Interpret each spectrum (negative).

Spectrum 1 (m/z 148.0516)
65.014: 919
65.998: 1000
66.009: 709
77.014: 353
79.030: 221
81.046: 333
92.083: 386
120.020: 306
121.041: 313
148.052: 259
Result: Likely formula C7H7N3O ([M-H]-, ion C7H6N3O-). Confidence 0.94. Retention 1026 s. Energy setting: 40.
Annotated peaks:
- 65.014: C3HN2- (C4H5NO lost)
- 65.998: C3NO- (C4H6N2 lost)
- 77.014: C4HN2- (C3H5NO lost)
- 79.030: C4H3N2- (C3H3NO lost)
- 81.046: C4H5N2- (C3HNO lost)
- 121.041: C6H5N2O- (HCN lost)
- 148.052: C7H6N3O- precursor

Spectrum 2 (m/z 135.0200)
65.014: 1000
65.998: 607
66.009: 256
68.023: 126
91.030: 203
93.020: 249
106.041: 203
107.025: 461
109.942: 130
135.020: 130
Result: Composition C6H3N2O2-; not identified further. Confidence 0.99. Retention 1027 s. Energy setting: 40.
Annotated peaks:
- 65.014: C3HN2- (C3H2O2 lost)
- 65.998: C3NO- (C3H3NO lost)
- 91.030: C5H3N2- (CO2 lost)
- 107.025: C5H3N2O- (CO lost)
- 135.020: C6H3N2O2- precursor

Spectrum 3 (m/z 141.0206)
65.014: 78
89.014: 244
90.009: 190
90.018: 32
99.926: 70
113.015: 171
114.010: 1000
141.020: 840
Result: Likely formula C7H2N4 ([M-H]-, ion C7HN4-). Confidence 0.97. Retention 1028 s. Energy setting: 40.
Structure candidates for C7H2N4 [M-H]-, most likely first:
- cyclopropane-1,1,2,2-tetracarbonitrile, N#CC1(C#N)CC1(C#N)C#N, p=8%
- prop-1-ene-1,1,3,3-tetracarbonitrile, N#CC(C#N)=CC(C#N)C#N, p=6%
- prop-1-ene-1,1,2,3-tetracarbonitrile, N#CCC(C#N)=C(C#N)C#N, p=6%
- not listed, p=80%

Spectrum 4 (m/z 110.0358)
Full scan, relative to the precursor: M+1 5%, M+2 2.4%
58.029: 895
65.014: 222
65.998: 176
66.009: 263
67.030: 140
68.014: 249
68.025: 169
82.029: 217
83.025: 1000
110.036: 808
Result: Likely formula C4H5N3O ([M-H]-, ion C4H4N3O-). Confidence 0.99. Retention 1028 s. Energy setting: 40.
Annotated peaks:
- 65.014: C3HN2- (CH3NO lost)
- 65.998: C3NO- (CH4N2 lost)
- 67.030: C3H3N2- (HNCO lost)
- 68.014: C3H2NO- (CH2N2 lost)
- 83.025: C3H3N2O- (HCN lost)
- 110.036: C4H4N3O- precursor
Structure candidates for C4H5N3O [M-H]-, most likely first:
- N-[(E)-cyanomethylideneamino]acetamide, CC(=O)NN=CC#N, p=28%
- N-(cyanoiminomethyl)acetamide, CC(=O)NC=NC#N, p=4%
- not listed, p=68%

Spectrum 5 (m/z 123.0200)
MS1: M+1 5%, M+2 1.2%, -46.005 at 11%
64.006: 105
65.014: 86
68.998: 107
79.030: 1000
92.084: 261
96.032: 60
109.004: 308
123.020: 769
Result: Composition C5H3N2O2-; not identified further. Confidence 0.99. Retention 1029 s. Energy setting: 40.
Annotated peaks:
- 64.006: C3N2-•
- 65.014: C3HN2- (C2H2O2 lost)
- 68.998: C3HO2- (C2H2N2 lost)
- 79.030: C4H3N2- (CO2 lost)
- 109.004: C4HN2O2- (CH2 lost)
- 123.020: C5H3N2O2- precursor

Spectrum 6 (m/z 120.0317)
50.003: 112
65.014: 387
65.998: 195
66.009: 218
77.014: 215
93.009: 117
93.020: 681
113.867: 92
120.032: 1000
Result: Likely formula C4H3N5 ([M-H]-, ion C4H2N5-). Confidence 0.98. Retention 1031 s. Energy setting: 40.
Annotated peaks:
- 65.014: C3HN2- (CHN3 lost)
- 120.032: C4H2N5- precursor

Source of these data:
Sample origin: Canis lupus familiaris
Instrument: Thermo Q Exactive Orbitrap
Preparation in this study: Serum (100 µL) precipitated with 8:1:1 acetonitrile:methanol:acetone, dried, reconstituted in 0.1% formic acid; reversed-phase C18-PFP UHPLC, Q Exactive Orbitrap, positive and negative ESI separate injections.
Sample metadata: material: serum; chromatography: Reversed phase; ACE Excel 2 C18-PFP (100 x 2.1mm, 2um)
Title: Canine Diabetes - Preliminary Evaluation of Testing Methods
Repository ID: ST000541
